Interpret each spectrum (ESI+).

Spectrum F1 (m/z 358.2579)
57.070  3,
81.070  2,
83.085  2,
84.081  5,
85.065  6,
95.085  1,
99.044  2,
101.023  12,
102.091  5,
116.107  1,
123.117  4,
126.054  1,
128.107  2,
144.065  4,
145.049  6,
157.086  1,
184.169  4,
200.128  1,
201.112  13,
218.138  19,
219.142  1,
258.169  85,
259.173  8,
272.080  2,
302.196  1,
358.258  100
Ion C19H36NO5+, likely [M+H]+ of C19H35NO5; structure open. (p = 0.99). Elutes at 3.7 min.
Candidates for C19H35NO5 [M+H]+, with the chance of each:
- 0.20 CCCCOC(=O)CCC(=O)OCCN1C(C)(C)CC(O)CC1(C)C (in silico)
- 0.03 CC(C)COC(=O)CCC(=O)OCCN1C(C)(C)CC(O)CC1(C)C (in silico)
- 0.77 other
Assigned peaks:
- 84.081 C5H10N+
- 85.065 C5H9O+
- 101.023 C4H5O3+
- 102.091 C5H12NO+
- 123.117 C9H15+
- 144.065 C6H10NO3+
- 145.049 C6H9O4+
- 184.169 C11H22NO+ (loss of C8H14O4)
- 201.112 C10H17O4+ (loss of C9H19NO)
- 218.138 C10H20NO4+ (loss of C9H16O)
- 258.169 C13H24NO4+ (loss of C6H12O)
- 358.258 precursor

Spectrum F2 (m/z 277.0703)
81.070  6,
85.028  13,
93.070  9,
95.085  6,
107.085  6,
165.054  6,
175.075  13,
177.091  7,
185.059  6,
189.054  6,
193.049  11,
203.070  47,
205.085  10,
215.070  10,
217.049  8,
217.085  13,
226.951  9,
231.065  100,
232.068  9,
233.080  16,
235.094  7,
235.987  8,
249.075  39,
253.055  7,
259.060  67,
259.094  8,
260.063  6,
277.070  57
The ion is C14H13O6+. (p = 1.00). Elutes at 3.7 min.
Assigned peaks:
- 81.070 C6H9+ (loss of C8H4O6)
- 85.028 C4H5O2+ (loss of C10H8O4)
- 93.070 C7H9+ (loss of C7H4O6)
- 165.054 C9H9O3+ (loss of C5H4O3)
- 175.075 C11H11O2+ (loss of C3H2O4)
- 177.091 C11H13O2+ (loss of C3O4)
- 185.059 C12H9O2+ (loss of C2H4O4)
- 189.054 C11H9O3+ (loss of C3H4O3)
- 193.049 C10H9O4+ (loss of C4H4O2)
- 203.070 C12H11O3+ (loss of C2H2O3)
- 205.085 C12H13O3+ (loss of C2O3)
- 215.070 C13H11O3+ (loss of CH2O3)
- 217.049 C12H9O4+ (loss of C2H4O2)
- 231.065 C13H11O4+ (loss of CH2O2)
- 233.080 C13H13O4+ (loss of CO2)
- 249.075 C13H13O5+ (loss of CO)
- 259.060 C14H11O5+ (loss of H2O)
- 277.070 precursor

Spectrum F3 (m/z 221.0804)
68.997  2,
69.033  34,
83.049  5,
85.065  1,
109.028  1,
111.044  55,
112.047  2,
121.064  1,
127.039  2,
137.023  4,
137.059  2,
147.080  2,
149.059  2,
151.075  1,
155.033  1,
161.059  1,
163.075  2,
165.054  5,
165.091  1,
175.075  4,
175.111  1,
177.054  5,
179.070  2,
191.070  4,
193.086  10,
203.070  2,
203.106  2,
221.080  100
The ion is C12H13O4+. (p = 0.99). Elutes at 3.8 min.
Assigned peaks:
- 69.033 C4H5O+ (loss of C8H8O3)
- 83.049 C5H7O+ (loss of C7H6O3)
- 111.044 C6H7O2+ (loss of C6H6O2)
- 137.023 C7H5O3+ (loss of C5H8O)
- 165.054 C9H9O3+ (loss of C3H4O)
- 175.075 C11H11O2+ (loss of CH2O2)
- 177.054 C10H9O3+ (loss of C2H4O)
- 191.070 C11H11O3+ (loss of CH2O)
- 193.086 C11H13O3+ (loss of CO)
- 203.070 C12H11O3+ (loss of H2O)
- 221.080 precursor

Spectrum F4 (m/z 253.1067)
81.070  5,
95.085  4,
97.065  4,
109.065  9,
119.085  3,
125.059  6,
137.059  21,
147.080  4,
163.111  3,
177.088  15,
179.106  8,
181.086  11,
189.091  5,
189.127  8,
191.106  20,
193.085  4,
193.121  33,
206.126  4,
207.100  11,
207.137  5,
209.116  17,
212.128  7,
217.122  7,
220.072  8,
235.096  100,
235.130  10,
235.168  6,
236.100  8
Ion C13H17O5+, likely [M+H]+ of C13H16O5; structure open. (p = 0.96). Elutes at 3.8 min.
Assigned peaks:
- 81.070 C6H9+ (loss of C7H8O5)
- 109.065 C7H9O+ (loss of C6H8O4)
- 125.059 C7H9O2+ (loss of C6H8O3)
- 137.059 C8H9O2+ (loss of C5H8O3)
- 179.106 C11H15O2+ (loss of C2H2O3)
- 181.086 C10H13O3+ (loss of C3H4O2)
- 189.091 C12H13O2+ (loss of CH2O2 + H2O)
- 191.106 C12H15O2+ (loss of CH2O3)
- 207.100 C12H15O3+ (loss of CH2O2)
- 209.116 C12H17O3+ (loss of CO2)
- 235.096 C13H15O4+ (loss of H2O)

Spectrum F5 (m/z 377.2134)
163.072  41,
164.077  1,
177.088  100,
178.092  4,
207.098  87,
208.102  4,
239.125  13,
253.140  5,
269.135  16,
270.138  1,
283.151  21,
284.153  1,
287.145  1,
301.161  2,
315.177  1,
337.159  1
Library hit: COCN(CO)c1nc(N(COC)COC)nc(N(COC)COC)n1; C14H28N6O6; [M+H]+. Isomers are not excluded. Elutes at 3.8 min.
Assigned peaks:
- 163.072 C6H7N6+
- 177.088 C7H9N6+
- 207.098 C8H11N6O+ (loss of C6H18O5)
- 283.151 C11H19N6O3+ (loss of C3H10O3)
- 287.145 C10H19N6O4+ (loss of C4H10O2)
- 301.161 C11H21N6O4+ (loss of C3H8O2)

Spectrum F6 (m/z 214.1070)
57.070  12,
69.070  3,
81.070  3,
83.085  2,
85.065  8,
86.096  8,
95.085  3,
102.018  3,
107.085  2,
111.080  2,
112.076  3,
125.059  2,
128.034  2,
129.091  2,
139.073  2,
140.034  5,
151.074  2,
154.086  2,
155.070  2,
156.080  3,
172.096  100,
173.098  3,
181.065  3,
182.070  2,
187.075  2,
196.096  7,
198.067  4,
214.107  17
The ion is C10H16NO4+. (p = 1.00). Elutes at 3.9 min.
Assigned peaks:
- 57.070 C4H9+ (loss of C6H7NO4)
- 85.065 C5H9O+ (loss of C5H7NO3)
- 86.096 C5H12N+ (loss of C5H4O4)
- 140.034 C6H6NO3+ (loss of C4H10O)
- 172.096 C8H14NO3+ (loss of C2H2O)
- 196.096 C10H14NO3+ (loss of H2O)
- 214.107 precursor

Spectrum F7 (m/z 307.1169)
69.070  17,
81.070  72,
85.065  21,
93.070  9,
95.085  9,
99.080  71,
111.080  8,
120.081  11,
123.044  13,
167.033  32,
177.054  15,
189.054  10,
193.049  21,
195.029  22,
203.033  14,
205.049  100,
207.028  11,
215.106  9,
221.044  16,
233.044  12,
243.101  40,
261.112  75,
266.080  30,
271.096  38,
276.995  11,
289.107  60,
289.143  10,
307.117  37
Ion C16H19O6+; neutral C16H18O6, RDBE 8; structure open. Elutes at 3.9 min.
Assigned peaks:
- 69.070 C5H9+
- 81.070 C6H9+
- 85.065 C5H9O+
- 93.070 C7H9+
- 95.085 C7H11+
- 99.080 C6H11O+
- 111.080 C7H11O+ (loss of C9H8O5)
- 123.044 C7H7O2+ (loss of C9H12O4)
- 167.033 C8H7O4+ (loss of C8H12O2)
- 177.054 C10H9O3+ (loss of C6H10O3)
- 189.054 C11H9O3+ (loss of C5H10O3)
- 193.049 C10H9O4+ (loss of C6H10O2)
- 195.029 C9H7O5+ (loss of C7H12O)
- 203.033 C11H7O4+ (loss of C5H12O2)
- 205.049 C11H9O4+ (loss of C5H10O2)
- 207.028 C10H7O5+ (loss of C6H12O)
- 215.106 C14H15O2+ (loss of C2H4O4)
- 221.044 C11H9O5+ (loss of C5H10O)
- 233.044 C12H9O5+ (loss of C4H10O)
- 243.101 C15H15O3+ (loss of CH2O2 + H2O)
- 261.112 C15H17O4+ (loss of CH2O2)
- 271.096 C16H15O4+ (loss of 2 H2O)
- 289.107 C16H17O5+ (loss of H2O)
- 307.117 precursor

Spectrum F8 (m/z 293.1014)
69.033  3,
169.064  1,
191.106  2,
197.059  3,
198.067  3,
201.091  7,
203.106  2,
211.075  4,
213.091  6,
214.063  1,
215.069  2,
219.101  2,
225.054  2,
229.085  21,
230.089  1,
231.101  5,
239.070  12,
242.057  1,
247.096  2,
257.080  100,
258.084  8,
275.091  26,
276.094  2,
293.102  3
Putatively Altenuene (C15H16O6, [M+H]+): COc1cc(O)c2c(c1)C1=CC(O)C(O)CC1(C)OC2=O A positional isomer or stereoisomer could give the same spectrum. Elutes at 3.9 min.
Assigned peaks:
- 169.064 C12H9O+ (loss of C3H8O5)
- 191.106 C12H15O2+ (loss of C3H2O4)
- 197.059 C13H9O2+ (loss of C2H8O4)
- 201.091 C13H13O2+ (loss of C2H4O4)
- 203.106 C13H15O2+ (loss of C2H2O4)
- 211.075 C14H11O2+ (loss of CH6O4)
- 213.091 C14H13O2+ (loss of CH4O4)
- 215.069 C13H11O3+ (loss of C2H6O3)
- 219.101 C13H15O3+ (loss of C2H2O3)
- 225.054 C14H9O3+ (loss of CH8O3)
- 229.085 C14H13O3+ (loss of CH2O2 + H2O)
- 231.101 C14H15O3+ (loss of CH2O3)
- 239.070 C15H11O3+ (loss of 3 H2O)
- 247.096 C14H15O4+ (loss of CH2O2)
- 257.080 C15H13O4+ (loss of 2 H2O)
- 275.091 C15H15O5+ (loss of H2O)
- 293.102 precursor

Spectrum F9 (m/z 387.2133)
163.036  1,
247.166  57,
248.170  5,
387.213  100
Ion C21H32NaO5+, likely [M+Na]+ of C21H32O5; structure open. (p = 0.98). Elutes at 3.9 min.
Candidates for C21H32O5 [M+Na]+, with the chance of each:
- 0.22 Talarolutin B, CC1CC(=O)C2=C(O1)OC1(C)CCC3C(C)(C)C(O)CC(O)C3(C)C1C2
- 0.11 Tricycloalternarene 6a, CC(CCC(O)C(C)(C)O)C1=CCC2(C)OC3=C(CC12)C(=O)CCC3O
- 0.11 Tricycloalternarene E, CC(CO)CCCC(C)C1=CCC2(C)OC3=C(CC12O)C(=O)C(O)CC3
- 0.08 Tricycloalternarene 6b, CC(CCC(O)C(C)(C)O)C1=CCC2(C)OC3=C(CC12)C(=O)C(O)CC3
- 0.48 other
Assigned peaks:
- 247.166 C14H24NaO2+ (loss of C7H8O3)
- 387.213 precursor

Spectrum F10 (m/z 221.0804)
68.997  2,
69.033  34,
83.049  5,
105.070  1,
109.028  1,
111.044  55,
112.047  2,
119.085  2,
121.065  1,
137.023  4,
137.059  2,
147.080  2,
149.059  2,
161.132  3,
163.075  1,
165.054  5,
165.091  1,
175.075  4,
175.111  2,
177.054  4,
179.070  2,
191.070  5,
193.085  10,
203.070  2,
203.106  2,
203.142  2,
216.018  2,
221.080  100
The ion is C12H13O4+. (p = 0.99). Elutes at 4.0 min.
Assigned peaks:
- 69.033 C4H5O+ (loss of C8H8O3)
- 83.049 C5H7O+ (loss of C7H6O3)
- 111.044 C6H7O2+ (loss of C6H6O2)
- 137.023 C7H5O3+ (loss of C5H8O)
- 165.054 C9H9O3+ (loss of C3H4O)
- 175.075 C11H11O2+ (loss of CH2O2)
- 177.054 C10H9O3+ (loss of C2H4O)
- 191.070 C11H11O3+ (loss of CH2O)
- 193.085 C11H13O3+ (loss of CO)
- 221.080 precursor

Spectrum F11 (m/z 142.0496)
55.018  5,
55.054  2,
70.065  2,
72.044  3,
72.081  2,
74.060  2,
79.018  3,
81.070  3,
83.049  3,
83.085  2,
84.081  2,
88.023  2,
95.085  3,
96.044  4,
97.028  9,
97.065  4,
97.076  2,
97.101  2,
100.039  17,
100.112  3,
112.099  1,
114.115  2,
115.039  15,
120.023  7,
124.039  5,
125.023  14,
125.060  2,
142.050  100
The ion is C6H8NO3+. (p = 0.99). Elutes at 4.0 min.
Assigned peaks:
- 55.018 C3H3O+ (loss of C3H5NO2)
- 55.054 C4H7+ (loss of C2HNO3)
- 70.065 C4H8N+ (loss of C2O3)
- 72.044 C3H6NO+ (loss of C3H2O2)
- 79.018 C5H3O+ (loss of CH5NO2)
- 83.049 C5H7O+ (loss of CHNO2)
- 96.044 C5H6NO+ (loss of CH2O2)
- 97.028 C5H5O2+ (loss of CH3NO)
- 100.039 C4H6NO2+ (loss of C2H2O)
- 115.039 C5H7O3+ (loss of HCN)
- 124.039 C6H6NO2+ (loss of H2O)
- 125.023 C6H5O3+ (loss of NH3)
- 142.050 precursor

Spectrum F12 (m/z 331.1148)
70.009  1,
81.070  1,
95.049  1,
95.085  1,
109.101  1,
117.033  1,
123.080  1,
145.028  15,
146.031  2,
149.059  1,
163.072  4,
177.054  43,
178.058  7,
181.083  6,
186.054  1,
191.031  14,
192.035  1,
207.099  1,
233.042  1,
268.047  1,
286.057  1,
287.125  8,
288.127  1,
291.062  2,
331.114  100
The ion is C16H20NaO6+. (p = 0.93). Elutes at 4.0 min.
Assigned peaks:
- 145.028 C9H5O2+ (loss of C7H15NaO4)
- 163.072 C8H12NaO2+ (loss of C8H8O4)
- 177.054 C10H9O3+ (loss of C6H11NaO3)
- 181.083 C8H14NaO3+ (loss of C8H6O3)
- 191.031 C8H8NaO4+ (loss of C8H12O2)
- 287.125 C15H20NaO4+ (loss of CO2)
- 331.114 precursor

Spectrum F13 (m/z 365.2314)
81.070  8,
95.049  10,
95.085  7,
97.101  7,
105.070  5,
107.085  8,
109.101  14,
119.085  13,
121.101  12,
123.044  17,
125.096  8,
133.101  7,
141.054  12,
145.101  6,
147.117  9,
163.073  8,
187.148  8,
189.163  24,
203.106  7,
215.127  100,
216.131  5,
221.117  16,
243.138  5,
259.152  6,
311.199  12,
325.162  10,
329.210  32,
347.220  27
The ion is C21H33O5+. (p = 1.00). Elutes at 4.0 min.
Assigned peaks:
- 81.070 C6H9+
- 95.049 C6H7O+
- 95.085 C7H11+
- 97.101 C7H13+
- 105.070 C8H9+
- 107.085 C8H11+
- 109.101 C8H13+
- 119.085 C9H11+
- 121.101 C9H13+
- 123.044 C7H7O2+
- 125.096 C8H13O+
- 133.101 C10H13+
- 141.054 C7H9O3+
- 145.101 C11H13+
- 147.117 C11H15+
- 187.148 C14H19+ (loss of C7H14O5)
- 189.163 C14H21+ (loss of C7H12O5)
- 203.106 C13H15O2+ (loss of C8H18O3)
- 215.127 C11H19O4+ (loss of C10H14O)
- 221.117 C13H17O3+ (loss of C8H16O2)
- 311.199 C21H27O2+ (loss of 3 H2O)
- 329.210 C21H29O3+ (loss of 2 H2O)
- 347.220 C21H31O4+ (loss of H2O)

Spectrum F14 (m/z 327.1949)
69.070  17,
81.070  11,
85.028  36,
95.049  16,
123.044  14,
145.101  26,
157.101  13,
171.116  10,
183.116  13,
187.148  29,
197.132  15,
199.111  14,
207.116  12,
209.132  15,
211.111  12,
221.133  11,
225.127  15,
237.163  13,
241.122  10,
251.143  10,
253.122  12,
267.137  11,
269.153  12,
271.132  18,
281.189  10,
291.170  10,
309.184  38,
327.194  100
The ion is C21H27O3+. (p = 1.00). Elutes at 4.0 min.
Assigned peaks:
- 69.070 C5H9+
- 81.070 C6H9+
- 85.028 C4H5O2+
- 95.049 C6H7O+
- 123.044 C7H7O2+
- 145.101 C11H13+ (loss of C10H14O3)
- 157.101 C12H13+ (loss of C9H14O3)
- 171.116 C13H15+ (loss of C8H12O3)
- 183.116 C14H15+ (loss of C7H12O3)
- 187.148 C14H19+ (loss of C7H8O3)
- 197.132 C15H17+ (loss of C6H10O3)
- 199.111 C14H15O+ (loss of C7H12O2)
- 207.116 C16H15+ (loss of C5H12O3)
- 209.132 C16H17+ (loss of C5H10O3)
- 211.111 C15H15O+ (loss of C6H12O2)
- 221.133 C17H17+ (loss of C4H10O3)
- 225.127 C16H17O+ (loss of C5H10O2)
- 237.163 C18H21+ (loss of C3H6O3)
- 241.122 C16H17O2+ (loss of C5H10O)
- 251.143 C18H19O+ (loss of C3H8O2)
- 253.122 C17H17O2+ (loss of C4H10O)
- 267.137 C18H19O2+ (loss of C3H8O)
- 269.153 C18H21O2+ (loss of C3H6O)
- 271.132 C17H19O3+ (loss of C4H8)
- 281.189 C20H25O+ (loss of CH2O2)
- 309.184 C21H25O2+ (loss of H2O)
- 327.194 precursor

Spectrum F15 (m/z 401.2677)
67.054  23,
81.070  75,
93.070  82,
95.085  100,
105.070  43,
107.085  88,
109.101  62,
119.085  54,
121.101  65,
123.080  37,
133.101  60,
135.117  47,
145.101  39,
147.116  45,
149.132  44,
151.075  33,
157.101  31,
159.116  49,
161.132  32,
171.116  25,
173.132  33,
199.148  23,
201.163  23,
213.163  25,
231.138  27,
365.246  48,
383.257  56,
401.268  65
The ion is C25H37O4+. (p = 1.00). Elutes at 4.0 min.
Assigned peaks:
- 67.054 C5H7+
- 81.070 C6H9+
- 93.070 C7H9+
- 95.085 C7H11+
- 105.070 C8H9+
- 107.085 C8H11+
- 109.101 C8H13+
- 119.085 C9H11+
- 121.101 C9H13+
- 123.080 C8H11O+
- 133.101 C10H13+
- 135.117 C10H15+
- 145.101 C11H13+
- 147.116 C11H15+
- 149.132 C11H17+
- 151.075 C9H11O2+
- 157.101 C12H13+
- 159.116 C12H15+
- 161.132 C12H17+
- 171.116 C13H15+
- 173.132 C13H17+
- 199.148 C15H19+
- 201.163 C15H21+
- 213.163 C16H21+ (loss of C9H16O4)
- 231.138 C15H19O2+ (loss of C10H18O2)
- 365.246 C25H33O2+ (loss of 2 H2O)
- 383.257 C25H35O3+ (loss of H2O)
- 401.268 precursor

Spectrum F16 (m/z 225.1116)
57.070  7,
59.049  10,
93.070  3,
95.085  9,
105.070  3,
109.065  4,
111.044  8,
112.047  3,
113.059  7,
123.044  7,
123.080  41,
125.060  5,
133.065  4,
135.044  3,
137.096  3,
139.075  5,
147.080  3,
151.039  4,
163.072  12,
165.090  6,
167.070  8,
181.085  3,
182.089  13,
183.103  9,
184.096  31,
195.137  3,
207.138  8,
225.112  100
The ion is C12H17O4+. (p = 0.97). Elutes at 4.0 min.
Candidates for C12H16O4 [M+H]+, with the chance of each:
- 0.15 COC(=O)C1=COC2OC(C)C3CCC1C23
- 0.11 COC(=O)C1=COC(C)C2C(C)CC(=O)C12
- 0.74 other
Assigned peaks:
- 57.070 C4H9+ (loss of C8H8O4)
- 59.049 C3H7O+ (loss of C9H10O3)
- 93.070 C7H9+ (loss of C5H8O4)
- 95.085 C7H11+ (loss of C5H6O4)
- 105.070 C8H9+ (loss of C4H8O4)
- 109.065 C7H9O+ (loss of C5H8O3)
- 111.044 C6H7O2+ (loss of C6H10O2)
- 113.059 C6H9O2+ (loss of C6H8O2)
- 123.044 C7H7O2+ (loss of C5H10O2)
- 123.080 C8H11O+ (loss of C4H6O3)
- 125.060 C7H9O2+ (loss of C5H8O2)
- 133.065 C9H9O+ (loss of C3H8O3)
- 135.044 C8H7O2+ (loss of C4H10O2)
- 137.096 C9H13O+ (loss of C3H4O3)
- 139.075 C8H11O2+ (loss of C4H6O2)
- 147.080 C10H11O+ (loss of C2H6O3)
- 151.039 C8H7O3+ (loss of C4H10O)
- 165.090 C10H13O2+ (loss of C2H4O2)
- 167.070 C9H11O3+ (loss of C3H6O)
- 181.085 C10H13O3+ (loss of C2H4O)
- 225.112 precursor

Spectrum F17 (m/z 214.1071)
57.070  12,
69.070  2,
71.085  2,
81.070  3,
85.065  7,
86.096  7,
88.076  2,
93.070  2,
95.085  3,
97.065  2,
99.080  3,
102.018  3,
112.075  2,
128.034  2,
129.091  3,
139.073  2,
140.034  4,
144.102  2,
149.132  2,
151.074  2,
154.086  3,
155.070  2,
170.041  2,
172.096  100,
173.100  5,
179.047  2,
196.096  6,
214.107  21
The ion is C10H16NO4+. (p = 1.00). Elutes at 4.1 min.
Assigned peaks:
- 57.070 C4H9+ (loss of C6H7NO4)
- 85.065 C5H9O+ (loss of C5H7NO3)
- 86.096 C5H12N+ (loss of C5H4O4)
- 172.096 C8H14NO3+ (loss of C2H2O)
- 196.096 C10H14NO3+ (loss of H2O)
- 214.107 precursor

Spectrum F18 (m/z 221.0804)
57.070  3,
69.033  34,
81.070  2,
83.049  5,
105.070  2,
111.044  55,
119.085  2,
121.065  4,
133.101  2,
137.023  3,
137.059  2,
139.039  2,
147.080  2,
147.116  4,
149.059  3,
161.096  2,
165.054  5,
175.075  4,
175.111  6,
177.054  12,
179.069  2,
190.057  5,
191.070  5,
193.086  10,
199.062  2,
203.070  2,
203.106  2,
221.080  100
The ion is C12H13O4+. (p = 0.99). Elutes at 4.1 min.
Assigned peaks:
- 57.070 C4H9+ (loss of C8H4O4)
- 69.033 C4H5O+ (loss of C8H8O3)
- 83.049 C5H7O+ (loss of C7H6O3)
- 111.044 C6H7O2+ (loss of C6H6O2)
- 121.065 C8H9O+ (loss of C4H4O3)
- 133.101 C10H13+ (loss of C2O4)
- 137.023 C7H5O3+ (loss of C5H8O)
- 149.059 C9H9O2+ (loss of C3H4O2)
- 165.054 C9H9O3+ (loss of C3H4O)
- 175.075 C11H11O2+ (loss of CH2O2)
- 177.054 C10H9O3+ (loss of C2H4O)
- 191.070 C11H11O3+ (loss of CH2O)
- 193.086 C11H13O3+ (loss of CO)
- 221.080 precursor

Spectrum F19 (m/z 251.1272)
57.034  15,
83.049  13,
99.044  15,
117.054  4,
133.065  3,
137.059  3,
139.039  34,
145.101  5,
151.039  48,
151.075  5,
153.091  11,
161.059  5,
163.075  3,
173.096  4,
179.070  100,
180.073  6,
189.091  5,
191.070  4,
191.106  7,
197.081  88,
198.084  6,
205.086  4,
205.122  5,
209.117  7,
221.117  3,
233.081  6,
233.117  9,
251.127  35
The ion is C14H19O4+. (p = 1.00). Elutes at 4.2 min.
Assigned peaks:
- 57.034 C3H5O+ (loss of C11H14O3)
- 83.049 C5H7O+ (loss of C9H12O3)
- 99.044 C5H7O2+ (loss of C9H12O2)
- 139.039 C7H7O3+ (loss of C7H12O)
- 145.101 C11H13+ (loss of C3H6O4)
- 151.039 C8H7O3+ (loss of C6H12O)
- 151.075 C9H11O2+ (loss of C5H8O2)
- 153.091 C9H13O2+ (loss of C5H6O2)
- 161.059 C10H9O2+ (loss of C4H10O2)
- 179.070 C10H11O3+ (loss of C4H8O)
- 189.091 C12H13O2+ (loss of C2H6O2)
- 191.070 C11H11O3+ (loss of C3H8O)
- 191.106 C12H15O2+ (loss of C2H4O2)
- 197.081 C10H13O4+ (loss of C4H6)
- 205.122 C13H17O2+ (loss of CH2O2)
- 209.117 C12H17O3+ (loss of C2H2O)
- 233.117 C14H17O3+ (loss of H2O)
- 251.127 precursor

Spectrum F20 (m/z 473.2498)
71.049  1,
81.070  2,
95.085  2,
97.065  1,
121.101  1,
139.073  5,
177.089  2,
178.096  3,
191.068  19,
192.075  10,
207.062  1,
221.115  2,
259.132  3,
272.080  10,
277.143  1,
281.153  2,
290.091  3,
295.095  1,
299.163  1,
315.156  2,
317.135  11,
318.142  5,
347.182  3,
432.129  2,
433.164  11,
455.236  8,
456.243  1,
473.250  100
Ion C25H38NaO7+, likely [M+Na]+ of C25H38O7; structure open. (p = 0.92). Elutes at 4.2 min.
Assigned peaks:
- 71.049 C4H7O+
- 81.070 C6H9+
- 95.085 C7H11+
- 97.065 C6H9O+
- 121.101 C9H13+
- 139.073 C6H12NaO2+
- 177.089 C9H14NaO2+
- 191.068 C9H12NaO3+
- 207.062 C9H12NaO4+
- 221.115 C11H18NaO3+
- 259.132 C16H19O3+
- 277.143 C16H21O4+ (loss of C9H17NaO3)
- 299.163 C19H23O3+ (loss of C6H15NaO4)
- 315.156 C17H24NaO4+ (loss of C8H14O3)
- 317.135 C16H22NaO5+ (loss of C9H16O2)
- 318.142 C16H23NaO5+•
- 347.182 C18H28NaO5+ (loss of C7H10O2)
- 473.250 precursor

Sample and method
Species: Alternaria
Instrument: Q Exactive
Preparation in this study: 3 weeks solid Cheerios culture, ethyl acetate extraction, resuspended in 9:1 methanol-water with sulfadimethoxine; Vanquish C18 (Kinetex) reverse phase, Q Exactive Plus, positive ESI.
Extract: ethyl acetate
Time: 3 weeks
Method: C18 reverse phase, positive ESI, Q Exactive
Material: fungal culture extract
Study: Chemical and Genetic Fungal Diversity
Repository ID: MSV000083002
